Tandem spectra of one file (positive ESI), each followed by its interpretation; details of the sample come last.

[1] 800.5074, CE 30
- dominant (over 20%): 184.0732 [C5H15NO4P+]
- intermediate (5 to 20%): 123.1167 [C9H15+]	202.1065 [C9H16NO4+]	216.1238
- minor (up to 5%): 84.0807	86.0966	184.0520	185.0770	312.7142	800.5120 [C42H75NO11P+ precursor]
Annotation: The ion is C42H75NO11P+. Confidence 0.94. RT 241 s.

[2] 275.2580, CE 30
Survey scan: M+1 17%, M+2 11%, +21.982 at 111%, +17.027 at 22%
- dominant (over 20%): 57.0698 [C4H9+]	89.0596	107.0702 [C4H11O3+]
Annotation: The ion is C16H35O3+. Confidence 0.99. RT 215 s.
Candidates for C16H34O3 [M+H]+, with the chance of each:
2-(2-dodecoxyethoxy)ethanol, CCCCCCCCCCCCOCCOCCO (0.15)
not listed (0.85)

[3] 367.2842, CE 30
- dominant (over 20%): 83.0551	83.0854 [C6H11+]	95.0856 [C7H11+]	97.1011 [C7H13+]	109.1008 [C8H13+]	123.0809 [C8H11O+]	123.1170 [C9H15+]	155.8707	367.2846 [C22H39O4+ precursor]
Annotation: The ion is C22H39O4+. Confidence 0.94. RT 210 s.
Candidates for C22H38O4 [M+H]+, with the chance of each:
Plakortide N, CCC=CC(CC)CC(=CC1(CC)CC(CC)C(CC(=O)O)OO1)CC (0.14)
3-(17-hydroxyheptadecyl)-4-methylfuran-2,5-dione, CC1=C(CCCCCCCCCCCCCCCCCO)C(=O)OC1=O (0.06)
not listed (0.80)

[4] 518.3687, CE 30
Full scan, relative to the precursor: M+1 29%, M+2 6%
- dominant (over 20%): 159.0651 [C7H11O4+]	381.2999 [C23H41O4+]
- intermediate (5 to 20%): 265.2521 [C18H33O+]
- minor (up to 5%): 117.0543	382.3038
Annotation: The ion is C27H52NO8+. Confidence 1.00. RT 248 s.

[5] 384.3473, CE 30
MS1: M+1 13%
- dominant (over 20%): 227.2011 [C14H27O2+]	284.2584 [C17H34NO2+]	384.3473 [C23H46NO3+ precursor]
- intermediate (5 to 20%): 85.0646 [C5H9O+]	88.1122 [C5H14N+]	102.1278 [C6H16N+]	150.1037	184.0737	244.2266 [C14H30NO2+]
Annotation: Ion C23H46NO3+, likely [M+H]+ of C23H45NO3; structure open. Confidence 0.91. RT 246 s.

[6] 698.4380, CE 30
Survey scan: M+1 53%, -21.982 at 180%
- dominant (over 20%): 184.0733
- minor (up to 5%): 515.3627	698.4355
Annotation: The ion is C35H66NNaO9P+. Likely class: Glycerophospholipids. Another ion of the same compound would help confirm this. Confidence 0.93. RT 229 s.

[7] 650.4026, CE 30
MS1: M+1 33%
- dominant (over 20%): 184.0731 [C5H15NO4P+]
- intermediate (5 to 20%): 185.0767
- minor (up to 5%): 86.0962
Annotation: The ion is C32H61NO10P+. Likely class: Glycerophospholipids. Confidence 0.99. RT 216 s.

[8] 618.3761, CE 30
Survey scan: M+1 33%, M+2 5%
- dominant (over 20%): 137.0593 [C8H9O2+]	477.3577 [C29H49O5+]
- intermediate (5 to 20%): 81.0696 [C6H9+]	95.0854 [C7H11+]	109.0649 [C7H9O+]	118.1225 [C6H16NO+]	123.1172 [C9H15+]	184.0737 [C5H15NO4P+]	465.3555 [C28H49O5+]	478.3622
Annotation: The ion is C31H57NO9P+. Likely class: Glycerophospholipids. Confidence 0.96. RT 246 s.

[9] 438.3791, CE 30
- dominant (over 20%): 71.0855 [C5H11+]	88.1116	89.0596	133.0861	239.1491 [C10H23O6+]	379.2812
- intermediate (5 to 20%): 227.8546
Annotation: The ion is C23H52NO6+. Likely class: Organooxygen compounds. Confidence 0.97. RT 210 s.

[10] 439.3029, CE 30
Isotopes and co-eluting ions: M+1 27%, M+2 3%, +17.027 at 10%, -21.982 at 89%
- dominant (over 20%): 379.2818 [C21H40NaO4+ (loss of C2H4O2)]	439.3040 [C23H44NaO6+ precursor]
- intermediate (5 to 20%): 88.1119	89.0594	109.1009 [C8H13+]	133.0858	380.3205
- minor (up to 5%): 59.0603	123.1165 [C9H15+]	185.1283
Annotation: Ion C23H44NaO6+, likely [M+Na]+ of C23H44O6; structure open. Confidence 0.99. RT 211 s.

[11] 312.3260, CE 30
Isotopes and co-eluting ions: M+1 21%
- dominant (over 20%): 270.2792 [C17H36NO+ (loss of C3H6)]	312.3259 [C20H42NO+ precursor]
- minor (up to 5%): 83.9711	109.1008 [C8H13+]	130.8388	161.9001
Annotation: The ion is C20H42NO+. Confidence 0.99. RT 216 s.

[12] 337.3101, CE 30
- dominant (over 20%): 109.1009 [C8H13+]	123.0808 [C8H11O+]	123.1169 [C9H15+]	125.9855
Annotation: The ion is C22H41O2+. Confidence 0.98. RT 220 s.

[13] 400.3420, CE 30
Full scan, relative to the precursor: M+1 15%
- dominant (over 20%): 85.0283 [C4H5O2+]	400.3417 [C23H46NO4+ precursor]
- intermediate (5 to 20%): 60.0809 [C3H10N+]	76.0671	88.1120 [C5H14N+]	97.0647 [C6H9O+]	102.1279 [C6H16N+]	218.1491	341.2724
Annotation: The ion is C23H46NO4+. Likely class: Fatty Acyls. Confidence 1.00. RT 176 s.

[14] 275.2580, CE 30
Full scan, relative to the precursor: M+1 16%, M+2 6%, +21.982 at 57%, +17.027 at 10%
- dominant (over 20%): 57.0698 [C4H9+]	71.0856 [C5H11+]	85.1011 [C6H13+]	187.0906	199.2099
Annotation: Ion C16H35O3+, likely [M+H]+ of C16H34O3; structure open. Confidence 0.97. RT 184 s.

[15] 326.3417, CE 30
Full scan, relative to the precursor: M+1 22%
- dominant (over 20%): 284.2946 [C18H38NO+ (loss of C3H6)]	326.3416 [C21H44NO+ precursor]
- minor (up to 5%): 95.0852	109.1010	266.2846	285.2983	308.3312
Annotation: Ion C21H44NO+, likely [M+H]+ of C21H43NO; structure open. Confidence 0.87. RT 242 s.
Candidates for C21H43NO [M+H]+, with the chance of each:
N-propan-2-yloctadecanamide, CCCCCCCCCCCCCCCCCC(=O)NC(C)C (0.22)
not listed (0.78)

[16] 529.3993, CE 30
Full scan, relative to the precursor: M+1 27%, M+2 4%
- dominant (over 20%): 104.1068 [C5H14NO+]	184.0733 [C9H12O4+•]	529.3992 [C32H53N2O4+ precursor]
- intermediate (5 to 20%): 86.0963 [C5H12N+]	511.3888 [C32H51N2O3+ (loss of H2O)]
- minor (up to 5%): 185.0767	258.1095	346.3335
Annotation: Level 4: C32H53N2O4+. RT 200 s.

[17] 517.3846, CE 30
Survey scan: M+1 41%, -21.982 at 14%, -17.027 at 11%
- dominant (over 20%): 59.0603 [C2H7N2+]
- intermediate (5 to 20%): 88.1125 [C5H14N+]	106.0606	123.1169 [C9H15+]	202.1067 [C9H16NO4+]	242.1602	285.1840	476.3159
Annotation: The ion is C27H53N2O7+. Another ion of the same compound would help confirm this. Confidence 0.97. RT 222 s.

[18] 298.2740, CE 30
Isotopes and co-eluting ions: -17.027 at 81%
- dominant (over 20%): 59.9364	62.0600 [C2H8NO+]	184.8153	298.2743 [C18H36NO2+ precursor]
Annotation: The ion is C18H36NO2+. Confidence 0.96. RT 194 s.

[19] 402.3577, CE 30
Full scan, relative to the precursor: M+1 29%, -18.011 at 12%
- dominant (over 20%): 283.2630 [C18H35O2+]	402.3582 [C23H48NO4+ precursor]
- minor (up to 5%): 74.0960	88.1119	109.1021	284.2670	337.0798
Annotation: The ion is C23H48NO4+. Confidence 0.98. RT 179 s.

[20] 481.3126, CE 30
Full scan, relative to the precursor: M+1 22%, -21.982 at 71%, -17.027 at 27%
- dominant (over 20%): 421.2921 [C23H42NaO5+ (loss of C2H4O2)]	481.3133 [C25H46NaO7+ precursor]
- minor (up to 5%): 92.0904	365.2666 [C20H38NaO4+]
Annotation: Ion C25H46NaO7+, likely [M+Na]+ of C25H46O7; structure open. Another ion of the same compound would help confirm this. Confidence 0.93. RT 221 s.

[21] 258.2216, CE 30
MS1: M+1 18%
- dominant (over 20%): 98.0964 [C6H12N+]	113.0594	150.1271 [C10H16N+]	258.2216 [C18H28N+ precursor]
- intermediate (5 to 20%): 91.0535 [C7H7+]	124.1123 [C8H14N+]	149.1199 [C10H15N+•]
Annotation: Tentative composition C18H28N+. Confidence 0.72. RT 155 s.

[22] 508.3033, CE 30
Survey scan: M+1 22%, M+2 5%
- dominant (over 20%): 367.2837 [C22H39O4+]
- intermediate (5 to 20%): 368.2871
- minor (up to 5%): 83.0854	95.0855	97.1011	109.1010	265.2533	308.2946
Annotation: The ion is C24H47NO8P+. Confidence 1.00. RT 210 s.

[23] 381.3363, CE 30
- dominant (over 20%): 67.0541 [C5H7+]	69.0698 [C5H9+]	81.0698 [C6H9+]	83.0854 [C6H11+]	95.0853 [C7H11+]	97.1009 [C7H13+]	109.1010 [C8H13+]	121.1010 [C9H13+]	135.1167 [C10H15+]	265.2522 [C18H33O+]
Annotation: The ion is C24H45O3+. Confidence 1.00. RT 224 s.

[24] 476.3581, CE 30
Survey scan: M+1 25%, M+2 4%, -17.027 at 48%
- dominant (over 20%): 117.0545 [C5H9O3+]	339.2897 [C21H39O3+]	381.3002 [C23H41O4+ (loss of C2H9NO3)]
- intermediate (5 to 20%): 95.0854 [C7H11+]	265.2520 [C18H33O+]
- minor (up to 5%): 81.0701	83.0854	109.1013 [C8H13+]	121.1013	159.0652 [C7H11O4+]
Annotation: Ion C25H50NO7+, likely [M+NH4]+ of C25H46O7; structure open. Confidence 0.99. RT 226 s.
Candidates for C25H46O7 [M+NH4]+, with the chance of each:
CCCCCCCCCCCCCCCC(CC(=O)OC(CO)COC(C)=O)OC(C)=O (0.09)
not listed (0.91)

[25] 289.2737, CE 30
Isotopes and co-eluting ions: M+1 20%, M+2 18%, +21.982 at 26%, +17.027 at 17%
- dominant (over 20%): 57.0698 [C4H9+]	71.0855 [C5H11+]	85.1012 [C6H13+]	106.0860	107.0703 [C4H11O3+]	121.1004 [C9H13+]	169.0855
Annotation: Ion C17H37O3+, likely [M+H]+ of C17H36O3; structure open. Likely class: Organooxygen compounds. Confidence 0.93. RT 207 s.
Candidates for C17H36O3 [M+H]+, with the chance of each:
2-(2-tridecoxyethoxy)ethanol, CCCCCCCCCCCCCOCCOCCO (0.27)
not listed (0.73)

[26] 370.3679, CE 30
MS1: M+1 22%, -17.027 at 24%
- dominant (over 20%): 230.2473 [C14H32NO+]	270.2794 [C17H36NO+]	370.3681 [C23H48NO2+ precursor]
- intermediate (5 to 20%): 88.1120 [C5H14N+]
- minor (up to 5%): 123.0587	123.1179	211.2235
Annotation: Tentative composition C23H48NO2+. Confidence 0.83. RT 187 s.
Candidates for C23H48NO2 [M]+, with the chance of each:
CC1(C)CC(O)CC(C)(C)[N+]1(C)CCCCCCCCCCCCCO (0.13)
not listed (0.87)

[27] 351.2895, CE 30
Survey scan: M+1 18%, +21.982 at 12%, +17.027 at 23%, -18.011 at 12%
- dominant (over 20%): 69.0700 [C5H9+]	83.0488 [C5H7O+]	95.0851 [C7H11+]	97.1012 [C7H13+]	109.1013 [C8H13+]	111.1167 [C8H15+]	123.1167 [C9H15+]	137.1324 [C10H17+]	181.1587 [C12H21O+]	251.2375 [C17H31O+]
Annotation: The ion is C22H39O3+. Confidence 1.00. RT 222 s.

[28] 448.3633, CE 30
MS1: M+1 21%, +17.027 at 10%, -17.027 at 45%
- dominant (over 20%): 57.0335 [C3H5O+]	88.1120	265.2531	339.2893 [C21H39O3+]	413.3268
- intermediate (5 to 20%): 75.0440 [C3H7O2+]	83.0858 [C6H11+]	97.0649 [C6H9O+]	131.0704 [C6H11O3+]	135.1172 [C10H15+]
Annotation: The ion is C24H50NO6+. Likely class: Glycerolipids. Confidence 1.00. RT 244 s.

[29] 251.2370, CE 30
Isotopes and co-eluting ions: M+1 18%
- dominant (over 20%): 69.0698 [C5H9+]	97.1012 [C7H13+]	111.1167 [C8H15+]	125.0963 [C8H13O+]	181.1586 [C12H21O+ (loss of C5H10)]	251.2370 [C17H31O+ precursor]
- intermediate (5 to 20%): 109.1012 [C8H13+]	121.1005 [C9H13+]	123.1161 [C9H15+]	155.1432 [C10H19O+ (loss of C7H12)]
Annotation: The ion is C17H31O+. Confidence 0.96. RT 223 s.

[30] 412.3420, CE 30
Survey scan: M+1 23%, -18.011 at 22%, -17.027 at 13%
- dominant (over 20%): 85.0282 [C4H5O2+]	412.3420 [C24H46NO4+ precursor]
- intermediate (5 to 20%): 60.0807 [C3H10N+]	88.1119 [C5H14N+]	275.1791
Annotation: The ion is C24H46NO4+. Likely class: Fatty Acyls. Confidence 0.99. RT 156 s.

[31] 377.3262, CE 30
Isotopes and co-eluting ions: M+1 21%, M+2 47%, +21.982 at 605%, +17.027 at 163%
- dominant (over 20%): 57.0699 [C4H9+]	59.0604	71.0855 [C5H11+]	85.1013 [C6H13+]	89.0597	97.0651 [C6H9O+]	99.0440 [C5H7O2+]	133.0858	192.7999	195.1239
Annotation: Ion C21H45O5+, likely [M+H]+ of C21H44O5; structure open. Likely class: Organooxygen compounds. Confidence 0.96. RT 204 s.
Candidates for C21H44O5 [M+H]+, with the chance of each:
2-[2-[2-(2-tridecoxyethoxy)ethoxy]ethoxy]ethanol, CCCCCCCCCCCCCOCCOCCOCCOCCO (0.48)
not listed (0.52)

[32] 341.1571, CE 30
- dominant (over 20%): 73.9371	127.0154	209.0784 [C9H14NaO4+]	241.8950
Annotation: The ion is C15H26NaO7+. Another ion of the same compound would help confirm this. Confidence 0.90. RT 179 s.

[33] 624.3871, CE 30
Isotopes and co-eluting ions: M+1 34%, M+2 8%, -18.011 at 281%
- dominant (over 20%): 184.0731 [C5H15NO4P+]
- minor (up to 5%): 86.0966	126.8956	154.1346	184.0522	509.7208	624.3922 [C30H59NO10P+ precursor]
Annotation: The ion is C30H59NO10P+. Likely class: Glycerophospholipids. Confidence 0.99. RT 204 s.

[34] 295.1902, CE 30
- dominant (over 20%): 107.0861 [C8H11+]	109.1010 [C8H13+]	121.1013 [C9H13+]
Annotation: The ion is C17H27O4+. Confidence 0.99. RT 171 s.

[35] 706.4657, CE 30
- dominant (over 20%): 184.0733 [C5H15NO4P+]
- minor (up to 5%): 78.9689	86.0963 [C5H12N+]	123.1163	175.9012	185.0765	608.7078	640.8983
Annotation: Lipid PS 30:1 (C36H68NO10P, [M+H]+); chains and positions are not fixed. Confidence 0.98. RT 233 s.

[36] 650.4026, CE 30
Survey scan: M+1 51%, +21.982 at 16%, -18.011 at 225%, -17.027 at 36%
- dominant (over 20%): 184.0731 [C5H15NO4P+]
- minor (up to 5%): 73.8829	81.9334	90.9336	97.0650	184.0522	185.0766	190.1644	650.4120
Annotation: The ion is C32H61NO10P+. Likely class: Glycerophospholipids. Confidence 0.95. RT 184 s.

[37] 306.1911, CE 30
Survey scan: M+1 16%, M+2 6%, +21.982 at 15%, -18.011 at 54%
- dominant (over 20%): 57.0698 [C4H9+]	71.0856 [C5H11+]	85.1010 [C6H13+]	107.0705 [C4H11O3+]	113.0595 [C6H9O2+]
Annotation: Tentative composition C14H28NO6+. Confidence 0.76. RT 206 s.

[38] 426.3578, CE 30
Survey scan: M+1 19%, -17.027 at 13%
- dominant (over 20%): 85.0282 [C4H5O2+]	426.3577 [C25H48NO4+ precursor]
- intermediate (5 to 20%): 60.0806 [C3H10N+]	88.1121 [C5H14N+]	304.0190	367.2845 [C22H39O4+ (loss of C3H9N)]
Annotation: Lipid: CAR 18:1 (C25H47NO4, [M+H]+). RT 185 s.

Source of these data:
Organism or sample type: Caenorhabditis elegans
Mass spectrometer: Thermo Orbitrap ID-X Tribrid
Method: positive mode lipidomics, C18
Material: whole worms (day 1 adults)
Time: day 1 adult
Genotype: osm-8(dr170) mutant
Medium: NGM plates with OP50, 51 mM NaCl
Run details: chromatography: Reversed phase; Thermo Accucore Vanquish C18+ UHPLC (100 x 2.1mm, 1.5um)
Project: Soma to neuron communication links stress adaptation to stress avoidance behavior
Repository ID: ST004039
